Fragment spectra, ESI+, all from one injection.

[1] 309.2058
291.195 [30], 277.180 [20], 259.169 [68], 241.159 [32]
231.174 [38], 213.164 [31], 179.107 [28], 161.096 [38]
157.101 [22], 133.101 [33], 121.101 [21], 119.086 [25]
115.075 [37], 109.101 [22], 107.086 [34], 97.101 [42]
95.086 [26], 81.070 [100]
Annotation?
The ion is C18H29O4+. Retention 611 s.
Assigned peaks: 291.195 C18H27O3+ loss of H2O; 277.180 C17H25O3+ loss of CH4O; 259.169 C17H23O2+ loss of CH6O2; 241.159 C17H21O+ loss of CH8O3; 231.174 C16H23O+ loss of C2H6O3; 213.164 C16H21+ loss of C2H8O4; 179.107 C11H15O2+ loss of C7H14O2; 161.096 C11H13O+ loss of C7H16O3; 157.101 C12H13+ loss of C6H16O4; 133.101 C10H13+ loss of C8H16O4; 121.101 C9H13+ loss of C9H16O4; 119.086 C9H11+ loss of C9H18O4; 115.075 C6H11O2+ loss of C12H18O2; 109.101 C8H13+; 107.086 C8H11+; 97.101 C7H13+; 95.086 C7H11+; 81.070 C6H9+

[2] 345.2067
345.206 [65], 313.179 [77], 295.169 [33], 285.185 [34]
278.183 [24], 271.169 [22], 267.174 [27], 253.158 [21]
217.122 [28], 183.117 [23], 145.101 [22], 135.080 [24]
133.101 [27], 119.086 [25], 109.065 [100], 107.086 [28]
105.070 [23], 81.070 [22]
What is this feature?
The ion is C21H29O4+. Retention 601 s.
Assigned peaks: 345.206 C21H29O4+ precursor; 313.179 C20H25O3+ loss of CH4O; 295.169 C20H23O2+ loss of CH6O2; 285.185 C19H25O2+ loss of C2H4O2; 271.169 C18H23O2+ loss of C3H6O2; 267.174 C19H23O+ loss of C2H6O3; 253.158 C18H21O+ loss of C3H8O3; 217.122 C14H17O2+ loss of C7H12O2; 183.117 C14H15+ loss of C7H14O4; 135.080 C9H11O+; 133.101 C10H13+; 119.086 C9H11+; 109.065 C7H9O+; 107.086 C8H11+; 105.070 C8H9+; 81.070 C6H9+

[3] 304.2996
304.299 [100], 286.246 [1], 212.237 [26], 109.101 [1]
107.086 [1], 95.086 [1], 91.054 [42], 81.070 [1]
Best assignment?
Benzododecinium, CCCCCCCCCCCC[N+](C)(C)Cc1ccccc1 or a close isomer (C21H38N, [M]+). Likely class: Benzene and substituted derivatives. Retention 603 s.
Assigned peaks: 304.299 C21H38N+ precursor; 212.237 C14H30N+ loss of C7H8; 91.054 C7H7+
Ranked candidates for C21H38N [M]+: Benzododecinium, CCCCCCCCCCCC[N+](C)(C)Cc1ccccc1, p=0.97; something else, p=0.03

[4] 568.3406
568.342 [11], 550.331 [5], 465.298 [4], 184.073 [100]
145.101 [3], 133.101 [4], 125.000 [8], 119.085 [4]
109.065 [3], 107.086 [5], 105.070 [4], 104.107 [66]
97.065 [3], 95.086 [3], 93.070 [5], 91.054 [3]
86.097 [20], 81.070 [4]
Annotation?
[M+H]+ of LPC 22:6, C30H50NO7P (rule-based lipid annotation). Retention 602 s.
Assigned peaks: 568.342 C30H51NO7P+ precursor; 550.331 C30H49NO6P+ loss of H2O; 465.298 C23H46O7P+ loss of C7H5N; 184.073 C5H15NO4P+; 125.000 C2H6O4P+; 107.086 C8H11+; 105.070 C8H9+; 104.107 C5H14NO+; 93.070 C7H9+; 86.097 C5H12N+

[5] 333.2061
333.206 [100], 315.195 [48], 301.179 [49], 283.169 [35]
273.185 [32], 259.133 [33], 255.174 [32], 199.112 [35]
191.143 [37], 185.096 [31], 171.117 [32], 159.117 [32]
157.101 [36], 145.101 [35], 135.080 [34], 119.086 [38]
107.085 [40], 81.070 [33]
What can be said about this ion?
The ion is C20H29O4+. Retention 609 s.
Assigned peaks: 333.206 C20H29O4+ precursor; 315.195 C20H27O3+ loss of H2O; 301.179 C19H25O3+ loss of CH4O; 283.169 C19H23O2+ loss of CH6O2; 273.185 C18H25O2+ loss of C2H4O2; 259.133 C16H19O3+ loss of C4H10O; 255.174 C18H23O+ loss of C2H6O3; 199.112 C14H15O+ loss of C6H14O3; 191.143 C13H19O+ loss of C7H10O3; 185.096 C13H13O+ loss of C7H16O3; 171.117 C13H15+ loss of C7H14O4; 159.117 C12H15+ loss of C8H14O4; 157.101 C12H13+ loss of C8H16O4; 135.080 C9H11O+ loss of C11H18O3; 119.086 C9H11+; 107.085 C8H11+; 81.070 C6H9+

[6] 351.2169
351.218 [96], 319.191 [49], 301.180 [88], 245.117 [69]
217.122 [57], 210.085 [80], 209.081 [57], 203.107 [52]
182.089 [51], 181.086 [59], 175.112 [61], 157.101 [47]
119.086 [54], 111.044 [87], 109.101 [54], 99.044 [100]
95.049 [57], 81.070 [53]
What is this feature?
The ion is C20H31O5+. Retention 606 s.
Assigned peaks: 351.218 C20H31O5+ precursor; 319.191 C19H27O4+ loss of CH4O; 301.180 C19H25O3+ loss of CH6O2; 217.122 C14H17O2+ loss of C6H14O3; 209.081 C11H13O4+ loss of C9H18O; 203.107 C13H15O2+ loss of C7H16O3; 181.086 C10H13O3+ loss of C10H18O2; 175.112 C12H15O+ loss of C8H16O4; 157.101 C12H13+ loss of C8H18O5; 119.086 C9H11+; 111.044 C6H7O2+; 109.101 C8H13+; 99.044 C5H7O2+; 95.049 C6H7O+; 81.070 C6H9+

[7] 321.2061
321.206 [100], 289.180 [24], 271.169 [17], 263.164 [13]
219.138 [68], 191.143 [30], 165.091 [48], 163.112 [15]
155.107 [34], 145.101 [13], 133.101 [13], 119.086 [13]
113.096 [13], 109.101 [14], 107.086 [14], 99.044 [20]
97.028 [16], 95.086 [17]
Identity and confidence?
Likely formula C19H28O4 ([M+H]+, ion C19H29O4+). Retention 604 s.
Assigned peaks: 321.206 C19H29O4+ precursor; 289.180 C18H25O3+ loss of CH4O; 271.169 C18H23O2+ loss of CH6O2; 263.164 C16H23O3+ loss of C3H6O; 219.138 C14H19O2+ loss of C5H10O2; 191.143 C13H19O+ loss of C6H10O3; 165.091 C10H13O2+ loss of C9H16O2; 163.112 C11H15O+ loss of C8H14O3; 155.107 C9H15O2+ loss of C10H14O2; 133.101 C10H13+ loss of C9H16O4; 119.086 C9H11+; 113.096 C7H13O+; 109.101 C8H13+; 107.086 C8H11+; 99.044 C5H7O2+; 97.028 C5H5O2+; 95.086 C7H11+

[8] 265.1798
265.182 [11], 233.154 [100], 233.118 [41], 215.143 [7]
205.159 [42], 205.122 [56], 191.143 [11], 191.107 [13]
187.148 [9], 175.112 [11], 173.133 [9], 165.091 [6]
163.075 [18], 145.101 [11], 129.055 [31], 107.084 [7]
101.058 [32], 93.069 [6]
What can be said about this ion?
The ion is C16H25O3+. Retention 605 s.
Assigned peaks: 265.182 C16H25O3+ precursor; 233.154 C15H21O2+ loss of CH4O; 215.143 C15H19O+ loss of CH6O2; 205.159 C14H21O+ loss of C2H4O2; 205.122 C13H17O2+ loss of C3H8O; 191.143 C13H19O+ loss of C3H6O2; 191.107 C12H15O2+ loss of C4H10O; 187.148 C14H19+ loss of C2H6O3; 175.112 C12H15O+ loss of C4H10O2; 173.133 C13H17+ loss of C3H8O3; 165.091 C10H13O2+ loss of C6H12O; 163.075 C10H11O2+ loss of C6H14O; 129.055 C6H9O3+ loss of C10H16

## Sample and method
Source given for the study: environmental samples
Mass spectrometer: Q Exactive
Study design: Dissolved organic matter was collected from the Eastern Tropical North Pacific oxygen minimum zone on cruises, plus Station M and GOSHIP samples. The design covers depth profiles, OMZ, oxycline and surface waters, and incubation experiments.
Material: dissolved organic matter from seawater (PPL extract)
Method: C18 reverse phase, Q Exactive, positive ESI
Extract: solid phase extraction (PPL), methanol
Data set: Lab ETNP 2017 and 2018
